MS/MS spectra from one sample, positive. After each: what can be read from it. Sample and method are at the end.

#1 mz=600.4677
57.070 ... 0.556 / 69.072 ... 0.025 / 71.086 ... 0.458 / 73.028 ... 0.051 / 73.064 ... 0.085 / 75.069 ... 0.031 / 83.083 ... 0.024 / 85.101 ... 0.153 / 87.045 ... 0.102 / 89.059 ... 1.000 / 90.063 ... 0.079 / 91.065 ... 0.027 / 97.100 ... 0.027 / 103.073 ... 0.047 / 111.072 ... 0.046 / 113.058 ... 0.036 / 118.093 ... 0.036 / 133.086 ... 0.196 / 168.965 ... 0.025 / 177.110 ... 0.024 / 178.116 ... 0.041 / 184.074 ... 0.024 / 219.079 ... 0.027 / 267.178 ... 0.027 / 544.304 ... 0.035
Level 3: C30H62O10 | [M+NH4]+ | Polidocanol or isomer | CCCCCCCCCCCCOCCOCCOCCOCCOCCOCCOCCOCCOCCO Branching and double-bond position are not determined by this spectrum. Class: Organic oxygen compounds / Organooxygen compounds. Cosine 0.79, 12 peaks. Eluted at 274 s.

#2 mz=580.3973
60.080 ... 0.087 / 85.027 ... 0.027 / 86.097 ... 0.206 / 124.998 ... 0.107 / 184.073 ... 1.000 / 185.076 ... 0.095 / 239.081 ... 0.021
Composition C29H59NO8P+; not identified further. Likely class: Glycerophospholipids. Eluted at 247 s.

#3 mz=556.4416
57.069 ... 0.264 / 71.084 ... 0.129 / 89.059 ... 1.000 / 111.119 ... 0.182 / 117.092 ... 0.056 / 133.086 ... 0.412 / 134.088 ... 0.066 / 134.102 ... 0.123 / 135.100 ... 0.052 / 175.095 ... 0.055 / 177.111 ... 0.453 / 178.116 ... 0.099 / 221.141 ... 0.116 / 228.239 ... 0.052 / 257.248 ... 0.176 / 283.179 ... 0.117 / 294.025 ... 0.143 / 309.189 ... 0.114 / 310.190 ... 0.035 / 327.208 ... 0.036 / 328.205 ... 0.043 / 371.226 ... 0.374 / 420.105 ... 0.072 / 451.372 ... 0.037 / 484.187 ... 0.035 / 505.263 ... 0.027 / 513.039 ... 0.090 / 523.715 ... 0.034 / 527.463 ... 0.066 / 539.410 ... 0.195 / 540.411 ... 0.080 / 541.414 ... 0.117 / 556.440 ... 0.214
C28H62NO9+; most likely C28H58O9 as [M+NH4]+. No structure assigned. Likely class: Organooxygen compounds. Eluted at 254 s.
Candidates for C28H58O9 [M+NH4]+, with the chance of each: 0.50 Octaethylene glycol monododecyl ether, CCCCCCCCCCCCOCCOCCOCCOCCOCCOCCOCCOCCO; 0.04 CCCCCCOCCOCCOCCOCCOCCOCCOCCOCCOCCCCCC; 0.46 not listed

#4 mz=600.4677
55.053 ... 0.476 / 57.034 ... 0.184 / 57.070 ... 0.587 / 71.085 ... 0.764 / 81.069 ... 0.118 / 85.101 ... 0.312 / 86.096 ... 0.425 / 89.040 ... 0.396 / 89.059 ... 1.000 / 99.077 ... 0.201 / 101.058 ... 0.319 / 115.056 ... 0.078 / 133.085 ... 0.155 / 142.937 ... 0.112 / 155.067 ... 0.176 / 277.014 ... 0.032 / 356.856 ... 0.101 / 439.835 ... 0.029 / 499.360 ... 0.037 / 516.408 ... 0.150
Composition C30H66NO10+; not identified further. Likely class: Organooxygen compounds. Eluted at 266 s.

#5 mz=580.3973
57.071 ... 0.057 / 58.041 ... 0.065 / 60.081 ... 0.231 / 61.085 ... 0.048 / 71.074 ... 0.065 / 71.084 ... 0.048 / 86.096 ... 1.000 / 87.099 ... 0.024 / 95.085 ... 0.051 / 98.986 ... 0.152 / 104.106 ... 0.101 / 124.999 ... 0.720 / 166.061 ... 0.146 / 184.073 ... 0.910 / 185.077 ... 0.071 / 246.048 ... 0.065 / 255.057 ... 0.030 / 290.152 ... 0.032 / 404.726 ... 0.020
Composition C29H59NO8P+; not identified further. Likely class: Glycerophospholipids. Eluted at 247 s.

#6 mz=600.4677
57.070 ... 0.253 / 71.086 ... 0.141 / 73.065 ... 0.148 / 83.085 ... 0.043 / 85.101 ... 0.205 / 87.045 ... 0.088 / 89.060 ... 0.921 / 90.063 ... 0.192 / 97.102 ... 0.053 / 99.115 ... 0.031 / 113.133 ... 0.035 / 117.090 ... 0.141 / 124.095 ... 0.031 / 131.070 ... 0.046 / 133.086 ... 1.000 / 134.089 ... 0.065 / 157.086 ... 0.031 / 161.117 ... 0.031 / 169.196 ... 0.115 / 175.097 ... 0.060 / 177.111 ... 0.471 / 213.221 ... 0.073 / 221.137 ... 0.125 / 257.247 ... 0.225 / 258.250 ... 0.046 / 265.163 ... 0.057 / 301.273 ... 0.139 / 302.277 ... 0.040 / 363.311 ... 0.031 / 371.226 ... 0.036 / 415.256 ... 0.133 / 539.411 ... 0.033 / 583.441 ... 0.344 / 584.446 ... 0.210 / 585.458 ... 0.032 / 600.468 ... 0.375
[M+NH4]+ of Polidocanol (C30H62O10); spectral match. C(COCCOCCOCCO)OCCOCCOCCOCCOCCOCCCCCCCCCCCC Chain, branch and double-bond positions are not determined. (Organic oxygen compounds / Organooxygen compounds). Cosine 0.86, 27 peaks. Eluted at 275 s.

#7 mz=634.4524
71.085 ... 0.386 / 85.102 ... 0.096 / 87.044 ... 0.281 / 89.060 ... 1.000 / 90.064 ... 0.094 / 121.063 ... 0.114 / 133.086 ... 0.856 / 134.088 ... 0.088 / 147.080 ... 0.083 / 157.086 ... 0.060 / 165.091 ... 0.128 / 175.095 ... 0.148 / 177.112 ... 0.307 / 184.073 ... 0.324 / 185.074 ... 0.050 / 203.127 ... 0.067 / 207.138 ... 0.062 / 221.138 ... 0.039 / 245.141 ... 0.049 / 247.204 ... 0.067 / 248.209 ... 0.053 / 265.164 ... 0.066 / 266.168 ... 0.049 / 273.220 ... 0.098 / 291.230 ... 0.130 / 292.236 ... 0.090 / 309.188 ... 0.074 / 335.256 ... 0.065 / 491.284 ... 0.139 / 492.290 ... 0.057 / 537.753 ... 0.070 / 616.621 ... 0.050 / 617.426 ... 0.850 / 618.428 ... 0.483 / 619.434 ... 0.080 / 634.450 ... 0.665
C33H60O10, [M+NH4]+: Nonoxynol-9 or an isomer (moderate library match). CCCCCCCCCc1ccc(OCCOCCOCCOCCOCCOCCOCCOCCOCCO)cc1. (Benzenoids > Phenol ethers). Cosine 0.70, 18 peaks. Eluted at 249 s.

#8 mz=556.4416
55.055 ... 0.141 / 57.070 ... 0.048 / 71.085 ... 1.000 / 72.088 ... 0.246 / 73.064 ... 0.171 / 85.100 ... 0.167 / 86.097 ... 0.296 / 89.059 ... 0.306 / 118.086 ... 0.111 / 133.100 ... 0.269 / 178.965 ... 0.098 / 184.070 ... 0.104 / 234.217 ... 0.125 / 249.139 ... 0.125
Composition C28H62NO9+; not identified further. Likely class: Organooxygen compounds. Eluted at 246 s.

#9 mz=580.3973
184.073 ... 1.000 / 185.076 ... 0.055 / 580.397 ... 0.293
Composition C29H59NO8P+; not identified further. Likely class: Glycerophospholipids. Eluted at 254 s.

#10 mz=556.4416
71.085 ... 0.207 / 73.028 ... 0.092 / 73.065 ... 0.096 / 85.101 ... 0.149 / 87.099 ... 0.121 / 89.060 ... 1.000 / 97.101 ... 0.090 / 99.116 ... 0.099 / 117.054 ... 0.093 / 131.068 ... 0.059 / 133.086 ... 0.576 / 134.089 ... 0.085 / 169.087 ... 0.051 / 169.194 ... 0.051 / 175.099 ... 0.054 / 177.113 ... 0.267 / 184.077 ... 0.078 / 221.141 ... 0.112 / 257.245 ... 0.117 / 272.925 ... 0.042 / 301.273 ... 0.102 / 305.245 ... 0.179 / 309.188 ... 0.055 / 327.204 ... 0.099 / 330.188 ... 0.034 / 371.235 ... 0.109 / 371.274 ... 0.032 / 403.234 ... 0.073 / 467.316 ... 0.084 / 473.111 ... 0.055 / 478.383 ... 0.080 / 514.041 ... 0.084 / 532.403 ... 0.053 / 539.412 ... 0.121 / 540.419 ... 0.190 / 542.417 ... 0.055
C28H62NO9+; most likely C28H58O9 as [M+NH4]+. No structure assigned. Likely class: Organooxygen compounds. Eluted at 297 s.
Candidates for C28H58O9 [M+NH4]+, with the chance of each: 0.50 Octaethylene glycol monododecyl ether, CCCCCCCCCCCCOCCOCCOCCOCCOCCOCCOCCOCCO; 0.04 CCCCCCOCCOCCOCCOCCOCCOCCOCCOCCOCCCCCC; 0.46 not listed

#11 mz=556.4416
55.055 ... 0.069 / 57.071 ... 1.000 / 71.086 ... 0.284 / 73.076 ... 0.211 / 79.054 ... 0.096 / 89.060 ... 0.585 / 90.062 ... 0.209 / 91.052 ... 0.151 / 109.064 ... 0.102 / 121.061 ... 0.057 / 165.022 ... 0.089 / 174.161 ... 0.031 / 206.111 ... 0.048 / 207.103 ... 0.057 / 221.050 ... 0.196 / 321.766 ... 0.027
C28H62NO9+; most likely C28H58O9 as [M+NH4]+. No structure assigned. Likely class: Organooxygen compounds. Eluted at 302 s.
Candidates for C28H58O9 [M+NH4]+, with the chance of each: 0.45 Octaethylene glycol monododecyl ether, CCCCCCCCCCCCOCCOCCOCCOCCOCCOCCOCCOCCO; 0.06 CCCCCCCCOCCOCCOCCOCCOCCOCCOCCOCCOCCCC; 0.05 CCCCCCOCCOCCOCCOCCOCCOCCOCCOCCOCCCCCC; 0.44 not listed

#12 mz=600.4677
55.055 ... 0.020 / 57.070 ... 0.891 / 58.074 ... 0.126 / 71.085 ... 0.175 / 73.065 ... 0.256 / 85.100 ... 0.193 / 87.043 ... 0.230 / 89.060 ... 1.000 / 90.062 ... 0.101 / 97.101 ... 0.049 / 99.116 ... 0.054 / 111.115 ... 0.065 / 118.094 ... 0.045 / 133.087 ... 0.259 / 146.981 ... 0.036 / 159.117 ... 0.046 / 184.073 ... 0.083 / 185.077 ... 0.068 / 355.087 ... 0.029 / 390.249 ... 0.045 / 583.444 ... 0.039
Formula C30H62O10, ion [M+NH4]+. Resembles Polidocanol (CCCCCCCCCCCCOCCOCCOCCOCCOCCOCCOCCOCCOCCO) but not peak for peak; possibly an isomer. Chain isomers are possible. Belongs to Organic oxygen compounds > Organooxygen compounds. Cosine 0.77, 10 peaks. Eluted at 280 s.

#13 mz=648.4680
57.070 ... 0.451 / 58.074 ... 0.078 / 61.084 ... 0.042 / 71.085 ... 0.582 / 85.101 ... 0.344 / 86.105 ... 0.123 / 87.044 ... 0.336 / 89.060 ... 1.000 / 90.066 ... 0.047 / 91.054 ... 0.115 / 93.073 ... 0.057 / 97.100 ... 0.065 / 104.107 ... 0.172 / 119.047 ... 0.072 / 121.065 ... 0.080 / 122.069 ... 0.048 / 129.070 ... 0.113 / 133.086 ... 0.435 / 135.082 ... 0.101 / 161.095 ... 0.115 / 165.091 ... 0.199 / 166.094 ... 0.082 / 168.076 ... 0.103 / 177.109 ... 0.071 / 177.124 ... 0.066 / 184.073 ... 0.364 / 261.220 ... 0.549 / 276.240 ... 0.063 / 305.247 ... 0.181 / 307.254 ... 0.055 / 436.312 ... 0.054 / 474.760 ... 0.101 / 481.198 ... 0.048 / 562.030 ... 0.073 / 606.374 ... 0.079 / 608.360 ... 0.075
The ion is best explained as C34H66NO10+. Eluted at 284 s.

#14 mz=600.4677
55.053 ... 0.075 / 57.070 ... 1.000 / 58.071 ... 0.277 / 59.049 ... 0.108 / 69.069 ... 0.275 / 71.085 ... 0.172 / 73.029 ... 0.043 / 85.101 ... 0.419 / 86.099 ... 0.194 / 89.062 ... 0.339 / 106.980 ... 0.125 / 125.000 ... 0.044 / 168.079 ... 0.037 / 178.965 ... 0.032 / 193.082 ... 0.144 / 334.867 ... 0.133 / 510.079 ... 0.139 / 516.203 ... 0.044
Polidocanol, CCCCCCCCCCCCOCCOCCOCCOCCOCCOCCOCCOCCOCCO or a close isomer (C30H62O10, [M+NH4]+). Likely class: Organooxygen compounds. Eluted at 268 s.
Candidates for C30H62O10 [M+NH4]+, with the chance of each: 0.44 Polidocanol, CCCCCCCCCCCCOCCOCCOCCOCCOCCOCCOCCOCCOCCO; 0.10 CCCCCCCCOCCOCCOCCOCCOCCOCCOCCOCCOCCOCCCC; 0.04 CCCCCCOCCOCCOCCOCCOCCOCCOCCOCCOCCOCCCCCC; 0.04 CCCCCCCCCCCCC(O)COCCOCCOCCOCCOCCOCCOCCOCCO; 0.38 not listed

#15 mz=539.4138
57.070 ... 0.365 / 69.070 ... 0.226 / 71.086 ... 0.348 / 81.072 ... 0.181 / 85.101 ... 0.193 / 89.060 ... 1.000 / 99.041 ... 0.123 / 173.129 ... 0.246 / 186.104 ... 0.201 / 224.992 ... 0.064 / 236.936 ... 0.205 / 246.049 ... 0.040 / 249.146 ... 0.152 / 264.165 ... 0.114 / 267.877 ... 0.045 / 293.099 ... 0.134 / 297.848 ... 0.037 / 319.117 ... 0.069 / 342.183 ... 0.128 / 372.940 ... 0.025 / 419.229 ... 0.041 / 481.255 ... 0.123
C28H59O9+; most likely C28H58O9 as [M+H]+. No structure assigned. Eluted at 282 s.
Candidates for C28H58O9 [M+H]+, with the chance of each: 0.45 Octaethylene glycol monododecyl ether, CCCCCCCCCCCCOCCOCCOCCOCCOCCOCCOCCOCCO; 0.04 CCCCCCOCCOCCOCCOCCOCCOCCOCCOCCOCCCCCC; 0.03 CCCCCCCCCCCCC(O)COCCOCCOCCOCCOCCOCCOCCO; 0.48 not listed

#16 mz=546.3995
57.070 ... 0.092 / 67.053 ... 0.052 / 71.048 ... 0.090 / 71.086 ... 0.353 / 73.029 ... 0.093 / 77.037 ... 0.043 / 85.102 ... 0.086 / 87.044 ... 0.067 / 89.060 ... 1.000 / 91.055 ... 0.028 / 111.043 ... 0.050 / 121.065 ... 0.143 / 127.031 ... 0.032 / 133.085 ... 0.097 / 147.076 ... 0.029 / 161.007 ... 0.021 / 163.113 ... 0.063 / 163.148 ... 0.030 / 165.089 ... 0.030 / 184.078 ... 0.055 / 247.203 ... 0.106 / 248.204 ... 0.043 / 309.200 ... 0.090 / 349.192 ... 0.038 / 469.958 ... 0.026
C29H56NO8+; most likely C29H52O8 as [M+NH4]+. No structure assigned. Likely class: Phenol ethers. Eluted at 271 s.
Candidates for C29H52O8 [M+NH4]+, with the chance of each: 0.49 CCCCCCCCCc1ccc(OCCOCCOCCOCCOCCOCCOCCO)cc1; 0.06 CCCCCCC(C)(C)c1ccc(OCCOCCOCCOCCOCCOCCOCCO)cc1; 0.05 CCC(C)CCC(CC)c1ccc(OCCOCCOCCOCCOCCOCCOCCO)cc1; 0.03 CC(C)CCCCCCc1ccc(OCCOCCOCCOCCOCCOCCOCCO)cc1; 0.37 not listed

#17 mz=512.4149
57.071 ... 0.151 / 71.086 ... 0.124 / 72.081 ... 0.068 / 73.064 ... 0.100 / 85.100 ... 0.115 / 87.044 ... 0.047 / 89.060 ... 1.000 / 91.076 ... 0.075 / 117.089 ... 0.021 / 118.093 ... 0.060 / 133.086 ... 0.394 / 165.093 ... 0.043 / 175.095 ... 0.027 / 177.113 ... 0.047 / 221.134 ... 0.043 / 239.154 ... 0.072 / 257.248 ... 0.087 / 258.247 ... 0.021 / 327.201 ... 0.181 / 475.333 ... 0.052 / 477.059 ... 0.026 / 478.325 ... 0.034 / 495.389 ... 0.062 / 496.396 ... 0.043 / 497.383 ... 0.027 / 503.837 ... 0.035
Composition C26H58NO8+; not identified further. Likely class: Organooxygen compounds. Eluted at 303 s.

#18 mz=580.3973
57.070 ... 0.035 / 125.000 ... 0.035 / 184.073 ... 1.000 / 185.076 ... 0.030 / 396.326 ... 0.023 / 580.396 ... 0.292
Composition C29H59NO8P+; not identified further. Likely class: Glycerophospholipids. Eluted at 246 s.

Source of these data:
Source: Tunicata
Instrument: 6545 Q-TOF LC/MS
Preparation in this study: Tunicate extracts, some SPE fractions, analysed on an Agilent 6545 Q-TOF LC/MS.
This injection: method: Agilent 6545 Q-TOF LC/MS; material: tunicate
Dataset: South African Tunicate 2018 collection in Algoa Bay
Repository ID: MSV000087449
